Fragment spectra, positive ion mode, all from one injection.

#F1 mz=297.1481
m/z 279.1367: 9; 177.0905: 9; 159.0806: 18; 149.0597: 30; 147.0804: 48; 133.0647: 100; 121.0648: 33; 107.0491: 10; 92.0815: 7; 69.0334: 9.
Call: Composition C19H21O3+; not identified further. Estimated probability 1.00. Elutes at 768 s.

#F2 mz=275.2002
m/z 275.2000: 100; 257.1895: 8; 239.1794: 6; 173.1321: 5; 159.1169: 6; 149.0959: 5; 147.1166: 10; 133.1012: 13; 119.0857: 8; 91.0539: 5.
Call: Fragment formulas: 147.1166 C11H15+, 133.1012 C10H13+, 119.0857 C9H11+. Composition C18H27O2+; not identified further. Class: Fatty Acyls. Possibly formed in the source. Estimated probability 1.00. Elutes at 768 s.

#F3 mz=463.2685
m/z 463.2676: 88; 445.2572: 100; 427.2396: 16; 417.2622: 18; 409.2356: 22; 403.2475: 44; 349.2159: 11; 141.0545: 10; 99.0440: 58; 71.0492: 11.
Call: Fragments: 445.2572 C26H37O6+, 99.0440 C5H7O2+. Composition C26H39O7+; not identified further. Estimated probability 0.98. Elutes at 774 s.

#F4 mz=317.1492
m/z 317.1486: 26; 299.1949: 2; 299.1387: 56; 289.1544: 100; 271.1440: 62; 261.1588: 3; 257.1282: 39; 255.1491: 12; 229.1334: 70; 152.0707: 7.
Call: Ion C17H21N2O4+, likely [M+H]+ of C17H20N2O4; structure open. Estimated probability 0.86. Elutes at 774 s.
Possible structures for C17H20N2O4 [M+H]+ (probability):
- CCC1=C(C)C(=O)NC1=Cc1[nH]c(C=O)c(CCC(=O)O)c1C (in silico) (0.11)
- CCC1=C(C)C(=Cc2[nH]c(C=O)c(CCC(=O)O)c2C)NC1=O (in silico) (0.05)
- something else (0.84)

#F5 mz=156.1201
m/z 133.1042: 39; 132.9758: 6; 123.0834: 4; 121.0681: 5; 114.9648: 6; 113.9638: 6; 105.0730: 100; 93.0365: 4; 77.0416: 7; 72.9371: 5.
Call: Not annotated. Elutes at 764 s.

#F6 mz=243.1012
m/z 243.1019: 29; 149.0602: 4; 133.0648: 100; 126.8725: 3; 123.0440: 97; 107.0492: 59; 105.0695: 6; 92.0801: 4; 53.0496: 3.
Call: Peaks explained: 149.0602 C9H9O2+, 133.0648 C9H9O+, 123.0440 C7H7O2+, 107.0492 C7H7O+, 105.0695 C8H9+. Level 2: Equol | C15H14O3 | [M+H]+ | c1(O)ccc(C2COc3cc(O)ccc3C2)cc1. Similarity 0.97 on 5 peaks. Elutes at 777 s.

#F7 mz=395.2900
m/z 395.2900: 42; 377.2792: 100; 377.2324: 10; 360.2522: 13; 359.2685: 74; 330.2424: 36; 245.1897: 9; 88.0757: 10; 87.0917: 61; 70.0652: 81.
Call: Fragments: 377.2792 C22H37N2O3+, 360.2522 C22H34NO3+, 359.2685 C22H35N2O2+, 330.2424 C21H32NO2+, 87.0917 C4H11N2+, 70.0652 C4H8N+. Ion C22H39N2O4+, likely [M+H]+ of C22H38N2O4; structure open. Estimated probability 0.82. Elutes at 771 s.

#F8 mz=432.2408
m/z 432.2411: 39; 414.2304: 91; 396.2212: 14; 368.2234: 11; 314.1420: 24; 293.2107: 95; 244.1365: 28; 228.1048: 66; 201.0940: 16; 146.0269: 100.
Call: Assigned ions: 414.2304 C21H36NO5S+, 293.2107 C18H29O3+, 228.1048 C11H18NO2S+, 146.0269 C5H8NO2S+. Ion C21H38NO6S+, likely [M+H]+ of C21H37NO6S; structure open. Estimated probability 0.86. Elutes at 767 s.

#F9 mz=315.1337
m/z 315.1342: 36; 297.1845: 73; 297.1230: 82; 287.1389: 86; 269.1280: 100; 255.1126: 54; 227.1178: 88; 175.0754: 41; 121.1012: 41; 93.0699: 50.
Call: Main product ions: 297.1230 C17H17N2O3+, 287.1389 C16H19N2O3+, 269.1280 C16H17N2O2+, 255.1126 C15H15N2O2+, 227.1178 C14H15N2O+, 93.0699 C7H9+. Ion C17H19N2O4+, likely [M+H]+ of C17H18N2O4; structure open. Estimated probability 0.82. Elutes at 766 s.
Possible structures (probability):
- C=CC1=C(C)C(=O)NC1=Cc1[nH]c(C=O)c(CCC(=O)O)c1C as [M+H]+ (0.30)
- C=CC1=C(C)C(=Cc2[nH]c(C=O)c(CCC(=O)O)c2C)NC1=O as [M+H]+ (0.22)
- CCC1=C(C)C(=O)NC1=Cc1[nH]c(C(=O)O)c(CCC(=O)O)c1C as [M+H-H2O]+ (0.03)
- something else (0.45)

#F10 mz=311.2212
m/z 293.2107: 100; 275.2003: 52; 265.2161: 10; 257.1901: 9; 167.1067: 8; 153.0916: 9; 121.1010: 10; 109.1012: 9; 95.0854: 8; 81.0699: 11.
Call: Fragments: 293.2107 C18H29O3+, 275.2003 C18H27O2+, 121.1010 C9H13+, 81.0699 C6H9+. Composition C18H31O4+; not identified further. Class: Fatty Acyls. Estimated probability 1.00. Elutes at 767 s.

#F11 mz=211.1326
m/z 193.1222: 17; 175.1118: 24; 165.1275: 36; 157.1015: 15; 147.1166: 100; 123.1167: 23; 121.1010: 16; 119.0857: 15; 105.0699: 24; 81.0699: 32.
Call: Peaks explained: 175.1118 C12H15O+, 165.1275 C11H17O+, 147.1166 C11H15+, 123.1167 C9H15+, 105.0699 C8H9+, 81.0699 C6H9+. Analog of FA 12:2;O2; mass difference -18.0106, -H2O. 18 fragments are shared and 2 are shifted. That gives C12H19O3+. Treat the relationship as a lead only. Elutes at 769 s.

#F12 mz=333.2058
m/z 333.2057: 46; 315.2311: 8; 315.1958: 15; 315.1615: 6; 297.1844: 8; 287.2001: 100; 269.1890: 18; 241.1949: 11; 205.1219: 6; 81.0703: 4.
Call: Peaks explained: 315.1958 C20H27O3+, 297.1844 C20H25O2+, 287.2001 C19H27O2+, 269.1890 C19H25O+, 241.1949 C18H25+, 205.1219 C13H17O2+. Ion C20H29O4+, likely [M+H]+ of C20H28O4; structure open. Estimated probability 0.83. Elutes at 762 s.
Possible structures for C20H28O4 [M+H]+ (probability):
- pinusolidic acid, C=C1CCC2C(C)(C(=O)O)CCCC2(C)C1CCC1=CCOC1=O (0.11)
- Gibberellin A12, C=C1CC23CC1CCC2C1(C)CCCC(C)(C(=O)O)C1C3C(=O)O (0.07)
- CC1CCC2C3(C)CCCC2(OC3=O)C1(C)CCC1=CC(=O)OC1 (0.03)
- something else (0.79)

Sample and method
Sample origin: Homo sapiens
This injection: treatment: vegan diet; material: stool; method: LC-MS/MS positive, data-dependent MS2 setting IE0; extract: wet
Project: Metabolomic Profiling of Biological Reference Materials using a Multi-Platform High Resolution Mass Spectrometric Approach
Keywords: Metabolomics, Biofluid
Repository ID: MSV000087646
